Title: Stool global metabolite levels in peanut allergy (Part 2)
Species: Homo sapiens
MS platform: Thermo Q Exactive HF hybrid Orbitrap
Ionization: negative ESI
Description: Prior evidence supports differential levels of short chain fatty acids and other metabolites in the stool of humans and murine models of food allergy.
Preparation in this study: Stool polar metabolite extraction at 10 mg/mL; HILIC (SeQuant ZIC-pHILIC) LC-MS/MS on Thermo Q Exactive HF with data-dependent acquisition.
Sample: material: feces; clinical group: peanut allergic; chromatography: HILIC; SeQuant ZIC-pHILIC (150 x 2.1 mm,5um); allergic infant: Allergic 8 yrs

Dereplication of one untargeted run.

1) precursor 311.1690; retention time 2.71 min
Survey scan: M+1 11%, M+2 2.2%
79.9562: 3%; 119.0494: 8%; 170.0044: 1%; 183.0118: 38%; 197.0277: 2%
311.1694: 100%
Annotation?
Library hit: C11-LAS; C17H28O3S; [M-H]-; C(CCCC)CC(CCCC)c1ccc(S(=O)(=O)O)cc1. Chain, branch and double-bond positions are not determined. (Benzenoids / Benzene and substituted derivatives).
Assigned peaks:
183.0118: C8H7O3S- (C9H20 lost)
197.0277: C9H9O3S- (C8H18 lost)
311.1694: precursor

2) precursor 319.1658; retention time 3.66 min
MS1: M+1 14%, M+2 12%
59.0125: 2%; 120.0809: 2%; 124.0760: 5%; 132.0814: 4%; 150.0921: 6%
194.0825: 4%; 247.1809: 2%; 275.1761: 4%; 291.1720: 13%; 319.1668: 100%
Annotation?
Ion formula C17H23N2O4-; adduct and structure open.
Assigned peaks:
124.0760: C7H10NO- (C10H13NO3 lost)
132.0814: C9H10N- (C8H13NO4 lost)
150.0921: C9H12NO- (C8H11NO3 lost)
194.0825: C10H12NO3- (C7H11NO lost)
247.1809: C15H23N2O- (C2O3 lost)
275.1761: C16H23N2O2- (CO2 lost)
291.1720: C16H23N2O3- (CO lost)
319.1668: precursor

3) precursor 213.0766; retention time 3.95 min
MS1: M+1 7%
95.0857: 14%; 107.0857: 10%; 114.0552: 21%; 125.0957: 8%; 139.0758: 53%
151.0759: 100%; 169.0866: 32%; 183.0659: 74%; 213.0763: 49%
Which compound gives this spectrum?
Ion C10H13O5-, likely [M-H]- of C10H14O5; structure open.
Assigned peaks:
139.0758: C8H11O2- (C2H2O3 lost)
151.0759: C9H11O2- (CH2O3 lost)
169.0866: C9H13O3- (CO2 lost)
183.0659: C9H11O4- (CH2O lost)
213.0763: precursor

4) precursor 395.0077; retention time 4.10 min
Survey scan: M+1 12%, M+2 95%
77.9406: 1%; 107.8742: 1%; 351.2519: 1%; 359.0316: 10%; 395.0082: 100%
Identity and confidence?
Sucralose, OCC1OC(OC2(CCl)OC(CCl)C(O)C2O)C(O)C(O)C1Cl or a close isomer (C12H19Cl3O8, [M-H]-).
Possible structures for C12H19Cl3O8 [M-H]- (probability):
0.90 Sucralose, OCC1OC(OC2(CCl)OC(CCl)C(O)C2O)C(O)C(O)C1Cl
0.10 not listed
Assigned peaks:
359.0316: C12H17Cl2O8- (HCl lost)
395.0082: precursor

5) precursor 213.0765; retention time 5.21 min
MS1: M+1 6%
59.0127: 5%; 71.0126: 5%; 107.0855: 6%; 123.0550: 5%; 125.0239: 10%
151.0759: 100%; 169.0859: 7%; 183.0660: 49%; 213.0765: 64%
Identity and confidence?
Ion C10H13O5-, likely [M-H]- of C10H14O5; structure open.
Assigned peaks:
125.0239: C6H5O3- (C4H8O2 lost)
151.0759: C9H11O2- (CH2O3 lost)
183.0660: C9H11O4- (CH2O lost)
213.0765: precursor

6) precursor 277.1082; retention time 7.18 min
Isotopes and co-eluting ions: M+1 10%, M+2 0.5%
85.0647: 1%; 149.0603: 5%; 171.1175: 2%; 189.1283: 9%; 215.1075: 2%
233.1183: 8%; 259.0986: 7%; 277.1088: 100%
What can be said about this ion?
Ion C15H17O5-, likely [M-H]- of C15H18O5; structure open.
Assigned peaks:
149.0603: C9H9O2- (C6H8O3 lost)
171.1175: C13H15- (C2H2O5 lost)
189.1283: C13H17O- (C2O4 lost)
215.1075: C14H15O2- (CH2O3 lost)
233.1183: C14H17O3- (CO2 lost)
259.0986: C15H15O4- (H2O lost)
277.1088: precursor

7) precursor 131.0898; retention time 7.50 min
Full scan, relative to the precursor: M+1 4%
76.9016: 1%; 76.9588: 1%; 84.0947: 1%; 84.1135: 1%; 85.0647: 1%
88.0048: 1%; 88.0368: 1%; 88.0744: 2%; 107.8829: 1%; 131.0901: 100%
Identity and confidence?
Unknown.

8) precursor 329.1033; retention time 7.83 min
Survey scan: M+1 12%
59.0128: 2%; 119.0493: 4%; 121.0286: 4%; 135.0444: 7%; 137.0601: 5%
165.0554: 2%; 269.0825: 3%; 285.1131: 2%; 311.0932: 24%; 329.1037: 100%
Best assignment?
Ion formula C18H17O6-; adduct and structure open.
Assigned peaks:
137.0601: C8H9O2- (C10H8O4 lost)
165.0554: C9H9O3- (C9H8O3 lost)
269.0825: C16H13O4- (C2H4O2 lost)
285.1131: C17H17O4- (CO2 lost)
311.0932: C18H15O5- (H2O lost)
329.1037: precursor

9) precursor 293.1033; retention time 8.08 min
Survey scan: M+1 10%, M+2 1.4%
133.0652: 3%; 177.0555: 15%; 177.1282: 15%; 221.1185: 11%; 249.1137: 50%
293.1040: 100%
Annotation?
Ion C15H17O6-, likely [M-H]- of C15H18O6; structure open.
Assigned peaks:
133.0652: C9H9O- (C6H8O5 lost)
177.0555: C10H9O3- (C5H8O3 lost)
177.1282: C12H17O- (C3O5 lost)
221.1185: C13H17O3- (C2O3 lost)
249.1137: C14H17O4- (CO2 lost)
293.1040: precursor

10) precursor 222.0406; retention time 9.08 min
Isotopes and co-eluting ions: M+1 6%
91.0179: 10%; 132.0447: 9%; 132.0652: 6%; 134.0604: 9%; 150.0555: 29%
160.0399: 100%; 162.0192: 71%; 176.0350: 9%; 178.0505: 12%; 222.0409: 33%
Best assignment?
Ion formula C10H8NO5-; adduct and structure open.
Assigned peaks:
150.0555: C8H8NO2- (C2O3 lost)
160.0399: C9H6NO2- (CH2O3 lost)
176.0350: C9H6NO3- (CH2O2 lost)
178.0505: C9H8NO3- (CO2 lost)
222.0409: precursor

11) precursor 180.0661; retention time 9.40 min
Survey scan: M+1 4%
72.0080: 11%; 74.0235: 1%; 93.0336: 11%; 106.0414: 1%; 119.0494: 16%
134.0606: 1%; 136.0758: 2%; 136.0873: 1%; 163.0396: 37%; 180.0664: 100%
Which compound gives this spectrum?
Tyrosine, C9H11NO3, [M-H]-, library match (level 2). SMILES NC(Cc1ccc(O)cc1)C(=O)O No standard was run, so an isomer is possible. Class: Organic acids and derivatives > Carboxylic acids and derivatives.
Assigned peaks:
134.0606: C8H8NO- (CH2O2 lost)
163.0396: C9H7O3- (NH3 lost)
180.0664: precursor

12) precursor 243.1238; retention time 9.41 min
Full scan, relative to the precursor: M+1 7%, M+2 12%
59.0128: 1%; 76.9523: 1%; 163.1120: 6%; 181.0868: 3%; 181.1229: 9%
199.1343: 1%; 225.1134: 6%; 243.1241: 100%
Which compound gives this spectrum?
Ion formula C12H19O5-; adduct and structure open.
Assigned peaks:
181.0868: C10H13O3- (C2H6O2 lost)
181.1229: C11H17O2- (CH2O3 lost)
199.1343: C11H19O3- (CO2 lost)
225.1134: C12H17O4- (H2O lost)
243.1241: precursor

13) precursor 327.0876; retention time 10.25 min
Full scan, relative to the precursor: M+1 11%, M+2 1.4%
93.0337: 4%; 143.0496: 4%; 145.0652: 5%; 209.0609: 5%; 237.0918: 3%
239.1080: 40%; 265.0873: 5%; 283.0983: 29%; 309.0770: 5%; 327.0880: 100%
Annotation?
Ion C18H15O6-, likely [M-H]- of C18H16O6; structure open.
Possible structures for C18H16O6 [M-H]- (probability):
0.28 2,4-bis(4-hydroxyphenyl)cyclobutane-1,3-dicarboxylic acid, O=C(O)C1C(c2ccc(O)cc2)C(C(=O)O)C1c1ccc(O)cc1
0.08 O=C(O)C1C(C(=O)O)C(c2ccc(O)cc2)C1c1ccc(O)cc1
0.06 2,4-bis(3-hydroxyphenyl)cyclobutane-1,3-dicarboxylic acid, O=C(O)C1C(c2cccc(O)c2)C(C(=O)O)C1c1cccc(O)c1
0.04 2,4-bis(2-hydroxyphenyl)cyclobutane-1,3-dicarboxylic acid, O=C(O)C1C(c2ccccc2O)C(C(=O)O)C1c1ccccc1O
0.54 not listed
Assigned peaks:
143.0496: C10H7O- (C8H8O5 lost)
145.0652: C10H9O- (C8H6O5 lost)
209.0609: C14H9O2- (C4H6O4 lost)
237.0918: C16H13O2- (C2H2O4 lost)
239.1080: C16H15O2- (C2O4 lost)
265.0873: C17H13O3- (CH2O3 lost)
283.0983: C17H15O4- (CO2 lost)
309.0770: C18H13O5- (H2O lost)
327.0880: precursor

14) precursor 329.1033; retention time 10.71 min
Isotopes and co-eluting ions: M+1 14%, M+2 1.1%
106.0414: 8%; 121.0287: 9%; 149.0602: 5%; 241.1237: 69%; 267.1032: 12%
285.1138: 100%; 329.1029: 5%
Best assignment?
Ion C18H17O6-, likely [M-H]- of C18H18O6; structure open.
Possible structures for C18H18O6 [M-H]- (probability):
0.11 O=C(O)c1c(O)cccc1CCCCc1cccc(O)c1C(=O)O (in silico)
0.07 O=C(O)c1ccc(O)cc1CCCCc1cc(O)ccc1C(=O)O
0.03 O=C(O)C(Cc1cccc(O)c1)C(Cc1cccc(O)c1)C(=O)O (in silico)
0.79 not listed
Assigned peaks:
149.0602: C9H9O2- (C9H8O4 lost)
241.1237: C16H17O2- (C2O4 lost)
267.1032: C17H15O3- (CH2O3 lost)
285.1138: C17H17O4- (CO2 lost)
329.1029: precursor
